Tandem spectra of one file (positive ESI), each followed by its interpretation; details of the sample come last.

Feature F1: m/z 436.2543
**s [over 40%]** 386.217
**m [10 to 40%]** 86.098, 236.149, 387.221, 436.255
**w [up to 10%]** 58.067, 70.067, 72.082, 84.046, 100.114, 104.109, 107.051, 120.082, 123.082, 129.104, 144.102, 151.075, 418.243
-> No confident match or formula. Retention time: 1.6 min.

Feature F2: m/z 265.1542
**s [over 40%]** 72.081 [C4H10N+ valine immonium]
**m [10 to 40%]** 120.081 [C8H10N+ phenylalanine immonium], 166.086 [C9H12NO2+ (*NC(Cc1ccccc1)C(=O)O)]
**w [up to 10%]** 55.055 [C4H7+], 73.084, 86.096 [C5H12N+], 265.154 [precursor]
-> Level 2: Valylphenylalanine | C14H20N2O3 | [M+H]+ | CC(C)C(N)C(=O)NC(Cc1ccccc1)C(=O)O Isomers are not excluded. Compound class: Organic acids and derivatives > Carboxylic acids and derivatives. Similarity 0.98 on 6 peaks. Retention time: 1.6 min.

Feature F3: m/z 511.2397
**s [over 40%]** 136.076 [C8H10NO+]
**m [10 to 40%]** 173.128 [C8H17N2O2+], 201.123 [C9H17N2O3+], 311.123 [C14H19N2O6+]
**w [up to 10%]** 84.044, 86.096 [C5H12N+], 87.055, 119.049, 137.079, 148.060 [C5H10NO4+], 364.186
-> C23H35N4O9+; most likely C23H34N4O9 as [M+H]+. No structure assigned. (p = 0.98). Retention time: 1.6 min.

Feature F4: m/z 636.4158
**s [over 40%]** 89.060 [C4H9O2+], 133.086
**m [10 to 40%]** 87.044 [C4H7O2+], 177.112 [C8H17O4+]
**w [up to 10%]** 90.063, 131.070 [C6H11O3+], 134.089, 175.096, 221.138
-> C28H62NO14+; most likely C28H58O14 as [M+NH4]+. No structure assigned. Class: Organooxygen compounds. (p = 0.94). Retention time: 2.1 min.
Possible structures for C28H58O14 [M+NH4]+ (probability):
CCOCCOCCOCCOCCOCCOCCOCCOCCOCCOCCOCCOCCOCCO 19%
OCCOCCOCCOCCOCCOCCOCCCCOCCOCCOCCOCCOCCOCCO (in silico) 13%
not listed 68%

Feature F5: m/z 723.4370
**s [over 40%]** 89.060 [C4H9O2+ (*CCOCCO)], 133.086
**m [10 to 40%]** 87.044 [C4H7O2+]
**w [up to 10%]** 73.065, 131.070 [C6H11O3+], 175.096, 177.112 [C8H17O4+ (*CCOCCOCCOCCO)]
-> Best structure, with high confidence: HO-PEG16-OH, OCCOCCOCCOCCOCCOCCOCCOCCOCCOCCOCCOCCOCCOCCOCCOCCO (C32H66O17, [M+H]+). Class: Organooxygen compounds. (p = 0.95). Retention time: 2.3 min.
Possible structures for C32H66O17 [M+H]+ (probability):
HO-PEG16-OH, OCCOCCOCCOCCOCCOCCOCCOCCOCCOCCOCCOCCOCCOCCOCCOCCO 95%
not listed 5%

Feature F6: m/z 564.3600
**s [over 40%]** 89.060 [C4H9O2+], 133.086
**m [10 to 40%]** 87.044 [C4H7O2+], 177.112 [C8H17O4+]
**w [up to 10%]** 86.096, 90.063, 104.107, 107.070, 131.070, 184.073, 221.139, 447.346
-> Composition C24H54NO13+; not identified further. Class: Organooxygen compounds. (p = 1.00). Retention time: 2.3 min.

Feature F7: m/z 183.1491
**s [over 40%]** 72.081 [C4H10N+]
**m [10 to 40%]** 57.070 [C4H9+], 100.076 [C5H10NO+ loss of C5H9N]
**w [up to 10%]** 73.084, 113.964, 156.138 [C9H18NO+ loss of HCN]
-> C10H19N2O+; most likely C10H18N2O as [M+H]+. No structure assigned. (p = 0.97). Retention time: 2.5 min.

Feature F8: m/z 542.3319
**s [over 40%]** 542.333 [precursor]
**m [10 to 40%]** 58.066 [C3H8N+], 86.096 [C5H12N+], 100.112 [C6H14N+], 104.107 [C5H14NO+], 144.102 [C7H14NO2+], 184.073 [C9H12O4+•], 236.149 [C10H22NO5+], 506.312 [C28H44NO7+ loss of 2 H2O], 524.321 [C28H46NO8+ loss of H2O]
**w [up to 10%]** 59.073, 60.081 [C3H10N+], 79.054 [C6H7+], 81.070 [C6H9+], 91.054 [C7H7+], 93.070 [C7H9+], 135.081 [C9H11O+], 428.264 [C22H38NO7+]
-> Level 4: C28H48NO9+. Retention time: 2.7 min.

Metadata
Source given for the study: environmental samples
Instrument: Q Exactive
Preparation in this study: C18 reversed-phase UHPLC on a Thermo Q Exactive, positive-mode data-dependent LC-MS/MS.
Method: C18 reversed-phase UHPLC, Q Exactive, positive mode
Title: EMP 500 Metabolomics
